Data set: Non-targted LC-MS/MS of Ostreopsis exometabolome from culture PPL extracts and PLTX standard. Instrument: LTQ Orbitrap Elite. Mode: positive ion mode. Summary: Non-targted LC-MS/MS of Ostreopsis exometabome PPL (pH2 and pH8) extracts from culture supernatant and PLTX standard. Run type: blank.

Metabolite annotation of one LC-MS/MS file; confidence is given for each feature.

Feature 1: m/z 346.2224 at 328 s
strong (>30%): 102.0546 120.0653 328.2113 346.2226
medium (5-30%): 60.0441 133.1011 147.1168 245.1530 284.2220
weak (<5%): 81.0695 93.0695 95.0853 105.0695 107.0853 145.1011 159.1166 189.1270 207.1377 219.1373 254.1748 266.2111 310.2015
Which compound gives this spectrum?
C17H32NO6+; most likely C17H31NO6 as [M+H]+. No structure assigned. Estimated probability 0.74.

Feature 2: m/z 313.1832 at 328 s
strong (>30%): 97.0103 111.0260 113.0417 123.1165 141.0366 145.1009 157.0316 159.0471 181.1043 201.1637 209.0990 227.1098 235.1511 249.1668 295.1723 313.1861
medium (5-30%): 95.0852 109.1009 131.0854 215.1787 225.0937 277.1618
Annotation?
Best ion formula, uncertain: C17H29O3S+. Estimated probability 0.85.

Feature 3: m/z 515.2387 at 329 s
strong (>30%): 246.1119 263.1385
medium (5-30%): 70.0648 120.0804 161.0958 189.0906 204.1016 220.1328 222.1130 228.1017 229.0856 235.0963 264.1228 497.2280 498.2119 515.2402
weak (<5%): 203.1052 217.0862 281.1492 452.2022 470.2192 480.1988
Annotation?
C27H35N2O8+; most likely C27H34N2O8 as [M+H]+. No structure assigned. Estimated probability 0.86.

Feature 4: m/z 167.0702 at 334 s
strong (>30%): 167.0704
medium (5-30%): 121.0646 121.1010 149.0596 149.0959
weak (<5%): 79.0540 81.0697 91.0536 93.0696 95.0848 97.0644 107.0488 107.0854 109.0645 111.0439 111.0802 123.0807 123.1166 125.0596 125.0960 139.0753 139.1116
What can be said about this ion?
C9H11O3+; most likely C9H10O3 as [M+H]+. No structure assigned. Estimated probability 0.79.

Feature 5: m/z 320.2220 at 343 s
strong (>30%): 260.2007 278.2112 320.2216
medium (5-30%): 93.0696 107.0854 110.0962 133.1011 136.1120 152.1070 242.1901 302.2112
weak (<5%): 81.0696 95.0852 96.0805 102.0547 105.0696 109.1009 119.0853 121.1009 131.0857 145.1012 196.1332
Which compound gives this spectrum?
The ion is C19H30NO3+. Estimated probability 1.00.

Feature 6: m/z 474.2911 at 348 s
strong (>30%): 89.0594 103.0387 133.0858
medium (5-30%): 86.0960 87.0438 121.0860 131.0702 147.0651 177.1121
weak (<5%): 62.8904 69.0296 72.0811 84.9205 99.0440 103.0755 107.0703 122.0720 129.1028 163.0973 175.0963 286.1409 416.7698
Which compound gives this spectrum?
C20H44NO11+; most likely C20H40O11 as [M+NH4]+. No structure assigned. Estimated probability 0.95.
Ranked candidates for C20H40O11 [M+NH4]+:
- 0.19 CCOC(=O)COCCOCCOCCOCCOCCOCCOCCOCCO (in silico)
- 0.81 something else

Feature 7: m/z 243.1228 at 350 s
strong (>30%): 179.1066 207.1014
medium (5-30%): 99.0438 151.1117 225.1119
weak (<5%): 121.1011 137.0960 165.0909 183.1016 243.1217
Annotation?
C12H19O5+; most likely C12H18O5 as [M+H]+. No structure assigned. Estimated probability 0.92.

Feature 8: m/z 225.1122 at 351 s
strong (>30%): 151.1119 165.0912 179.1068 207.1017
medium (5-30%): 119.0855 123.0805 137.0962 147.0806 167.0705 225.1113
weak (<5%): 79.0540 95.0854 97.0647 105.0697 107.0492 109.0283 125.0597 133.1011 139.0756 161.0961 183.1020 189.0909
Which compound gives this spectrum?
C12H17O4+; most likely C12H16O4 as [M+H]+. No structure assigned. Estimated probability 0.79.

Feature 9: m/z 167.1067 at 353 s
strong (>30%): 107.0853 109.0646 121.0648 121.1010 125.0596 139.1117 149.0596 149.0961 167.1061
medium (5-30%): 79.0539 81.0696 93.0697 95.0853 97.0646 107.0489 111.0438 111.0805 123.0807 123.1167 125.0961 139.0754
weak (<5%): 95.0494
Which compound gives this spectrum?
The ion is C10H15O2+. Estimated probability 1.00.

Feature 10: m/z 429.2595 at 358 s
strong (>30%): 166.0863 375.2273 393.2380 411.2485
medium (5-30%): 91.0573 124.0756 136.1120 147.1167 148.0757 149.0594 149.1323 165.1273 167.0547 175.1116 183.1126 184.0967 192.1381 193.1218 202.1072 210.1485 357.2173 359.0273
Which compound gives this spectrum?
C21H37N2O7+; most likely C21H36N2O7 as [M+H]+. No structure assigned. Estimated probability 0.95.

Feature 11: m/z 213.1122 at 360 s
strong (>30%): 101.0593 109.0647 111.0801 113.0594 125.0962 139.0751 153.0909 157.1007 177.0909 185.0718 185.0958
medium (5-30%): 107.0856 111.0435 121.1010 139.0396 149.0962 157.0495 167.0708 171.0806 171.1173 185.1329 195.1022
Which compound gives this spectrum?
The ion is C11H17O4+. Estimated probability 0.98.

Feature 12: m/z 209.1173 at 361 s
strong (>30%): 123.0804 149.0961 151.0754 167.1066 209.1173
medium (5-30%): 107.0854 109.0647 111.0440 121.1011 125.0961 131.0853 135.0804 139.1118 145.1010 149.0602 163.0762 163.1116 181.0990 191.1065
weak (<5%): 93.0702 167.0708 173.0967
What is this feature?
The ion is C12H17O3+. Estimated probability 1.00.
